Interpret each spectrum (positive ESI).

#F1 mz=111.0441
**TALL** 65.039 [C5H5+ (loss of CH2O2)] 67.054 [C5H7+ (loss of CO2)] 83.049 [C5H7O+ (loss of CO)] 111.044 [C6H7O2+ (precursor)]
**MEDIUM** 55.055 [C4H7+ (loss of C2O2)] 68.050 87.004 93.034 [C6H5O+ (loss of H2O)]
**SHORT** 55.018 [C3H3O+ (loss of C3H4O)] 68.058 69.070 88.004 93.070
Call: Ion formula C6H7O2+; adduct and structure open. Estimated probability 1.00. Retention 176 s.

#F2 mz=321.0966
**TALL** 97.028 [C5H5O2+] 151.039 [C8H7O3+] 207.065 [C11H11O4+] 321.096 [C16H17O7+ (precursor)]
**MEDIUM** 165.055 [C9H9O3+] 205.050 [C11H9O4+] 206.057 233.081 [C13H13O4+ (loss of C3H4O3)] 285.076 [C16H13O5+ (loss of 2 H2O)] 303.086 [C16H15O6+ (loss of H2O)]
**SHORT** 152.042
Call: C16H17O7+; most likely C16H16O7 as [M+H]+. No structure assigned. Estimated probability 0.87. Retention 185 s.

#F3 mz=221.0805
**TALL** 193.050 [C10H9O4+ (loss of C2H4)] 203.070 [C12H11O3+ (loss of H2O)] 221.080 [C12H13O4+ (precursor)]
**MEDIUM** 58.065 105.070 [C8H9+] 111.044 [C6H7O2+] 119.049 [C8H7O+] 133.065 [C9H9O+ (loss of C3H4O3)] 135.081 [C9H11O+ (loss of C3H2O3)] 147.081 [C10H11O+ (loss of C2H2O3)] 151.075 [C9H11O2+ (loss of C3H2O2)] 153.091 161.060 [C10H9O2+ (loss of C2H4O2)] 161.096 163.075 [C10H11O2+ (loss of C2H2O2)] 175.075 [C11H11O2+ (loss of CH2O2)] 178.123 179.034 [C9H7O4+ (loss of C3H6)] 179.070 [C10H11O3+ (loss of C2H2O)] 181.086 193.086 [C11H13O3+ (loss of CO)] 209.065
Call: Ion formula C12H13O4+; adduct and structure open. Estimated probability 0.99. Retention 180 s.

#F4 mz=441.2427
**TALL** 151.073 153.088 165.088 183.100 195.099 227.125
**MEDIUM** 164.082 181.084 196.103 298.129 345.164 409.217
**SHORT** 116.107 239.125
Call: Not annotated. Retention 174 s.

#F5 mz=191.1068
**TALL** 131.086 [C10H11+ (loss of C2H4O2)] 145.101 [C11H13+ (loss of CH2O2)] 173.096 [C12H13O+ (loss of H2O)] 191.106 [C12H15O2+ (precursor)]
**MEDIUM** 91.054 [C7H7+] 105.070 [C8H9+ (loss of C4H6O2)] 117.070 [C9H9+ (loss of C3H6O2)] 132.986 135.997 145.065 [C10H9O+ (loss of C2H6O)] 146.105 147.080 [C10H11O+ (loss of C2H4O)] 149.096 [C10H13O+ (loss of C2H2O)] 155.086 [C12H11+ (loss of 2 H2O)] 163.075 [C10H11O2+ (loss of C2H4)] 174.055 174.100
**SHORT** 107.049 [C7H7O+ (loss of C5H8O)] 119.086 [C9H11+ (loss of C3H4O2)] 132.089 143.086 [C11H11+ (loss of CH4O2)]
Call: Ion formula C12H15O2+; adduct and structure open. Estimated probability 1.00. Retention 188 s.

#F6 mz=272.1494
**TALL** 173.096 [C12H13O+ (loss of CH9NO4)] 191.107 [C12H15O2+ (loss of CH7NO3)] 201.091 [C13H13O2+ (loss of H9NO3)] 209.117 [C12H17O3+ (loss of CH5NO2)] 219.102 [C13H15O3+ (loss of 2 H2O + NH3)] 226.107 [C11H16NO4+ (loss of C2H6O)] 237.112 [C13H17O4+ (loss of H2O + NH3)] 244.118 [C11H18NO5+ (loss of C2H4)] 255.123 [C13H19O5+ (loss of NH3)]
**MEDIUM** 99.044 [C5H7O2+] 121.028 [C7H5O2+] 131.086 [C10H11+] 145.101 [C11H13+] 147.117 [C11H15+] 149.096 [C10H13O+] 159.080 [C11H11O+] 163.073 163.112 [C11H15O+] 177.091 [C11H13O2+ (loss of C2H9NO3)] 179.034 189.055 231.065
Call: Ion formula C13H22NO5+; adduct and structure open. Estimated probability 1.00. Retention 175 s.

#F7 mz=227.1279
**TALL** 150.091 151.075 [C9H11O2+ (loss of C3H8O2)] 167.070 [C9H11O3+ (loss of C3H8O)] 183.101 [C10H15O3+ (loss of C2H4O)] 227.128 [C12H19O4+ (precursor)]
**MEDIUM** 69.070 [C5H9+] 97.065 [C6H9O+] 109.065 [C7H9O+] 121.101 [C9H13+] 131.086 [C10H11+ (loss of C2H8O4)] 139.039 [C7H7O3+ (loss of C5H12O)] 141.055 [C7H9O3+ (loss of C5H10O)] 149.096 [C10H13O+ (loss of C2H6O3)] 153.055 [C8H9O3+ (loss of C4H10O)] 163.112 [C11H15O+ (loss of CH2O2 + H2O)] 167.107 [C10H15O2+ (loss of C2H4O2)] 177.091 [C11H13O2+ (loss of CH6O2)] 181.122 [C11H17O2+ (loss of CH2O2)] 191.107 [C12H15O2+ (loss of 2 H2O)] 208.133 209.081 209.117 [C12H17O3+ (loss of H2O)]
Call: C12H19O4+; most likely C12H18O4 as [M+H]+. No structure assigned. Estimated probability 0.98. Retention 190 s.

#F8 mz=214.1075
**TALL** 172.097 [C8H14NO3+ (loss of C2H2O)] 196.097 [C10H14NO3+ (loss of H2O)]
**MEDIUM** 57.070 [C4H9+] 69.070 [C5H9+] 85.065 [C5H9O+] 112.076 [C6H10NO+] 128.034 [C5H6NO3+ (loss of C5H10O)] 140.034 [C6H6NO3+ (loss of C4H10O)] 151.074 153.091 [C9H13O2+ (loss of CH3NO2)] 154.086 [C8H12NO2+ (loss of C2H4O2)] 179.070 [C10H11O3+ (loss of H2O + NH3)] 214.107 [C10H16NO4+ (precursor)]
**SHORT** 86.096 [C5H12N+] 154.050 [C7H8NO3+ (loss of C3H8O)] 173.100
Call: C10H16NO4+; most likely C10H15NO4 as [M+H]+. No structure assigned. Estimated probability 0.95. Retention 187 s.

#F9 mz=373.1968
**TALL** 218.139 [C10H20NO4+] 225.160 [C12H21N2O2+] 253.155 [C13H21N2O3+] 345.202 [C16H29N2O6+ (loss of CO)] 373.197 [C17H29N2O7+ (precursor)]
**MEDIUM** 72.081 [C4H10N+] 84.081 [C5H10N+] 146.081 [C6H12NO3+] 181.170 [C11H21N2+] 200.128 [C10H18NO3+] 228.123 [C11H18NO4+] 246.134 [C11H20NO5+] 355.186 [C17H27N2O6+ (loss of H2O)]
**SHORT** 86.060 [C4H8NO+] 98.096 [C6H12N+] 116.107 [C6H14NO+] 129.055 [C6H9O3+] 147.065 [C6H11O4+] 179.154 [C11H19N2+] 207.149 [C12H19N2O+] 327.191 [C16H27N2O5+ (loss of CH2O2)] 346.205
Call: C17H29N2O7+; most likely C17H28N2O7 as [M+H]+. No structure assigned. Estimated probability 0.85. Retention 185 s.

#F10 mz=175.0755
**TALL** 160.052 [C10H8O2+•] 175.075 [C11H11O2+ (precursor)]
**MEDIUM** 147.080 [C10H11O+ (loss of CO)]
**SHORT** 91.054 [C7H7+ (loss of C4H4O2)] 144.057 161.055
Call: Ion formula C11H11O2+; adduct and structure open. Estimated probability 1.00. Retention 189 s.
Possible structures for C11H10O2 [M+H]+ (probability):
- 4-Methoxy-1-naphthol, COc1ccc(O)c2ccccc12, p=37%
- 8-Methoxynaphthalene-1-ol, COc1cccc2cccc(O)c12, p=6%
- 5-methoxynaphthalen-1-ol, COc1cccc2c(O)cccc12, p=6%
- none of these, p=51%

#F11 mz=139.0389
**TALL** 81.070 93.070 95.013 [C5H3O2+ (loss of C2H4O)] 97.028 [C5H5O2+ (loss of C2H2O)] 121.028 [C7H5O2+ (loss of H2O)] 139.039 [C7H7O3+ (precursor)]
**MEDIUM** 53.003 [C3HO+ (loss of C4H6O2)] 56.965 67.054 [C5H7+ (loss of C2O3)] 69.034 [C4H5O+ (loss of C3H2O2)] 69.070 79.054 83.049 [C5H7O+ (loss of C2O2)] 93.034 [C6H5O+ (loss of CH2O2)] 95.049 [C6H7O+ (loss of CO2)] 95.085 97.065 111.044 [C6H7O2+ (loss of CO)] 111.080 120.044 121.065 121.101
Call: Ion formula C7H7O3+; adduct and structure open. Estimated probability 0.99. Retention 174 s.

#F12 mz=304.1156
**TALL** 113.060 [C6H9O2+] 205.047 [C9H10NaO4+ (loss of C5H9NO)] 206.054 [C9H11NaO4+•] 260.089 [C12H15NNaO4+ (loss of C2H4O)] 304.116 [C14H19NNaO5+ (precursor)]
**MEDIUM** 163.037 [C7H8NaO3+] 165.088 [C8H14NaO2+] 195.099 [C9H16NaO3+] 207.058 213.127
**SHORT** 123.117 [C9H15+] 188.071 [C11H10NO2+] 210.037 [C7H9NNaO5+ (loss of C7H10)] 232.094 [C11H15NNaO3+ (loss of C3H4O2)]
Call: C14H19NNaO5+; most likely C14H19NO5 as [M+Na]+. No structure assigned. Estimated probability 0.93. Retention 190 s.

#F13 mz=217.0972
**TALL** 100.039 [C4H6NO2+] 118.065 [C8H8N+ (loss of C4H5NO2)] 175.087 [C10H11N2O+ (loss of C2H2O)]
**MEDIUM** 72.044 [C3H6NO+] 130.065 [C9H8N+ (loss of C3H5NO2)] 157.076 [C10H9N2+ (loss of C2H4O2)] 158.060 [C10H8NO+ (loss of C2H5NO)] 171.092 [C11H11N2+ (loss of CH2O2)] 189.055 199.086 [C12H11N2O+ (loss of H2O)] 207.065
Call: Ion formula C12H13N2O2+; adduct and structure open. Likely class: Indoles and derivatives. Estimated probability 1.00. Retention 181 s.

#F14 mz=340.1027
**TALL** 219.065 [C12H11O4+] 263.055 [C13H11O6+ (loss of C2H7NO2)] 305.065 [C15H13O7+ (loss of H2O + NH3)]
**MEDIUM** 193.049 [C10H9O4+] 221.044 [C11H9O5+] 264.058 306.069 323.076 [C15H15O8+ (loss of NH3)]
**SHORT** 116.071
Call: C15H18NO8+; most likely C15H14O8 as [M+NH4]+. No structure assigned. Estimated probability 0.99. Retention 178 s.

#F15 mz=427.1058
**TALL** 95.086 [C7H11+] 123.080 [C8H11O+] 193.050 [C10H9O4+] 259.064 [C11H15O5S+] 273.112 [C16H17O4+] 291.123 [C16H19O5+] 427.111
**MEDIUM** 79.054 [C6H7+] 81.070 [C6H9+] 123.044 [C7H7O2+] 131.053 [C6H11OS+] 141.091 [C8H13O2+] 151.039 [C8H7O3+] 167.034 [C8H7O4+] 169.050 [C8H9O4+] 195.029 [C9H7O5+] 205.050 [C11H9O4+] 233.045 [C12H9O5+] 245.117 [C15H17O3+] 261.040 [C13H9O6+] 292.126 409.098
Call: C19H23O9S+; most likely C19H22O9S as [M+H]+. No structure assigned. Likely class: Macrolides and analogues. Estimated probability 0.99. Retention 181 s.
Possible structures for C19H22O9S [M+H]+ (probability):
- CC1CCCC(S(=O)CC(=O)C(=O)O)CC(=O)c2c(O)cc(O)cc2CC(=O)O1 (in silico), p=7%
- Cyclosulfoxicurvularin, CC1CCCC2C(C(=O)c3c(O)cc(O)cc3CC(=O)O1)C(O)(C(=O)O)C[S+]2[O-], p=5%
- none of these, p=88%

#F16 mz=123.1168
**TALL** 67.054 [C5H7+ (loss of C4H8)] 79.054 [C6H7+ (loss of C3H8)] 81.070 [C6H9+ (loss of C3H6)] 95.049 123.117 [C9H15+ (precursor)]
**MEDIUM** 80.049 94.073 95.085 [C7H11+ (loss of C2H4)] 96.044 105.033
**SHORT** 80.057
Call: Ion formula C9H15+; adduct and structure open. Estimated probability 0.98. Retention 186 s.

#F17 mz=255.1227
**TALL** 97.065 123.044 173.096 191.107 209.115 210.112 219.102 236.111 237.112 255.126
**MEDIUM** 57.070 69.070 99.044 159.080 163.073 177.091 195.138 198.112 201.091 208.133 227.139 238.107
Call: No annotation. Retention 180 s.

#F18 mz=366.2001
**TALL** 165.100 [C7H14N2NaO+] 211.105 [C8H16N2NaO3+] 263.173 [C13H24N2NaO2+] 366.199 [C16H29N3NaO5+ (precursor)]
**MEDIUM** 81.070 [C6H9+] 121.101 [C9H13+] 123.117 [C9H15+] 128.107 [C7H14NO+] 138.055 [C7H8NO2+] 151.073 [C7H12NaO2+] 156.102 [C8H14NO2+] 166.084 [C7H13NNaO2+] 167.107 [C10H15O2+] 183.101 [C10H15O3+] 185.117 [C10H17O3+] 190.063 196.095 [C8H15NNaO3+] 241.191 [C13H25N2O2+] 279.060 291.054 323.050 349.123
Call: C16H29N3NaO5+; most likely C16H29N3O5 as [M+Na]+. No structure assigned. Estimated probability 0.97. Retention 178 s.

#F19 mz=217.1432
**TALL** 71.049 [C4H7O+] 143.107 [C8H15O2+ (loss of C3H6O2)]
**MEDIUM** 81.070 [C6H9+] 87.044 [C4H7O2+] 95.086 [C7H11+] 100.039 107.086 [C8H11+] 125.096 [C8H13O+ (loss of C3H8O3)] 139.075 [C8H11O2+ (loss of C3H10O2)] 141.091 [C8H13O2+ (loss of C3H8O2)] 144.110 175.075 181.122 [C11H17O2+ (loss of 2 H2O)] 189.091 199.133 [C11H19O3+ (loss of H2O)]
**SHORT** 153.127 [C10H17O+ (loss of CH2O2 + H2O)] 158.060 161.096 172.097
Call: C11H21O4+; most likely C11H20O4 as [M+H]+. No structure assigned. Estimated probability 0.91. Retention 187 s.

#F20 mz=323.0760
**TALL** 219.065 [C12H11O4+] 221.044 [C11H9O5+] 263.055 [C13H11O6+ (loss of C2H4O2)]
**MEDIUM** 99.044 [C5H7O2+] 151.039 [C8H7O3+] 191.070 [C11H11O3+] 193.050 [C10H9O4+] 220.069 235.060 [C12H11O5+ (loss of C3H4O3)] 245.045 [C13H9O5+ (loss of C2H6O3)] 264.058 305.065 [C15H13O7+ (loss of H2O)] 305.101 323.075 [C15H15O8+ (precursor)]
**SHORT** 261.076 [C14H13O5+ (loss of CH2O3)]
Call: Ion formula C15H15O8+; adduct and structure open. Estimated probability 1.00. Retention 177 s.

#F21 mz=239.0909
**TALL** 198.112 221.081 [C12H13O4+ (loss of H2O)] 239.091 [C12H15O5+ (precursor)]
**MEDIUM** 89.060 [C4H9O2+] 163.074 179.070 [C10H11O3+ (loss of C2H4O2)] 197.081 [C10H13O4+ (loss of C2H2O)] 222.085
**SHORT** 81.070 [C6H9+] 137.060 [C8H9O2+] 192.074 196.097 220.069
Call: C12H15O5+; most likely C12H14O5 as [M+H]+. No structure assigned. Estimated probability 0.95. Retention 188 s.

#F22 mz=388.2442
**TALL** 69.070 [C5H9+] 123.080 [C8H11O+] 141.091 [C8H13O2+] 142.086 [C7H12NO2+] 153.091 [C9H13O2+] 227.139 [C11H19N2O3+] 238.144 [C13H20NO3+] 264.159 [C15H22NO3+] 282.170 [C15H24NO4+] 335.197 [C18H27N2O4+ (loss of 2 H2O + NH3)] 371.218 [C18H31N2O6+ (loss of NH3)]
**MEDIUM** 72.081 [C4H10N+] 86.097 [C5H12N+] 95.086 [C7H11+] 113.097 [C7H13O+] 123.117 [C9H15+] 140.071 [C7H10NO2+] 141.066 [C6H9N2O2+] 161.093 [C6H13N2O3+] 165.127 [C11H17O+] 257.114 [C11H17N2O5+] 353.208 [C18H29N2O5+ (loss of H2O + NH3)]
Call: Ion formula C18H34N3O6+; adduct and structure open. Estimated probability 0.90. Retention 182 s.

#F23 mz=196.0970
**TALL** 69.070 [C5H9+] 112.076 [C6H10NO+ (loss of C4H4O2)] 128.034 [C5H6NO3+ (loss of C5H8)] 137.060 [C8H9O2+ (loss of C2H5NO)] 140.034 [C6H6NO3+ (loss of C4H8)] 196.097 [C10H14NO3+ (precursor)]
**MEDIUM** 81.070 [C6H9+] 98.024 [C4H4NO2+ (loss of C6H10O)] 109.065 [C7H9O+ (loss of C3H5NO2)] 151.075 [C9H11O2+ (loss of CH3NO)] 153.091 [C9H13O2+ (loss of HNCO)] 154.050 [C7H8NO3+ (loss of C3H6)] 154.086 [C8H12NO2+ (loss of C2H2O)] 165.088 168.102 [C9H14NO2+ (loss of CO)] 178.086 [C10H12NO2+ (loss of H2O)] 179.070 [C10H11O3+ (loss of NH3)]
**SHORT** 86.096 111.080 [C7H11O+ (loss of C3H3NO2)] 123.081 [C8H11O+ (loss of C2H3NO2)] 133.065 [C9H9O+ (loss of CH5NO2)] 161.060 [C10H9O2+ (loss of H2O + NH3)]
Call: Ion formula C10H14NO3+; adduct and structure open. Estimated probability 0.99. Retention 187 s.

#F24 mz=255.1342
**TALL** 210.112 [C11H16NO3+ (loss of CH3NO)] 255.134 [C12H19N2O4+ (precursor)]
**MEDIUM** 142.050 [C6H8NO3+] 173.096 180.102 [C10H14NO2+ (loss of C2H5NO2)] 191.107 198.064 [C8H10N2O4+•] 198.113 [C10H16NO3+ (loss of C2H3NO)] 209.129 [C11H17N2O2+ (loss of CH2O2)] 219.102 227.139 [C11H19N2O3+ (loss of CO)] 237.111 238.107 [C12H16NO4+ (loss of NH3)]
**SHORT** 99.044 [C5H7O2+] 145.101 [C11H13+] 150.128 [C10H16N+] 164.107 [C10H14NO+ (loss of C2H5NO3)] 177.091 [C11H13O2+ (loss of CH6N2O2)] 182.118 [C10H16NO2+ (loss of C2H3NO2)] 201.091 208.133 209.115
Call: C12H19N2O4+; most likely C12H18N2O4 as [M+H]+. No structure assigned. Estimated probability 0.86. Retention 177 s.

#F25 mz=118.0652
**TALL** 72.081 91.054 [C7H7+ (loss of HCN)] 118.065 [C8H8N+ (precursor)]
**MEDIUM** 53.039 [C4H5+ (loss of C4H3N)] 95.049
**SHORT** 105.045
Call: Ion formula C8H8N+; adduct and structure open. Estimated probability 1.00. Retention 175 s.

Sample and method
Mass spectrometer: Q Exactive
Sample metadata: run type: pooled QC; method: C18 reverse phase, positive ESI, Q Exactive
Data set: Chemical and Genetic Fungal Diversity
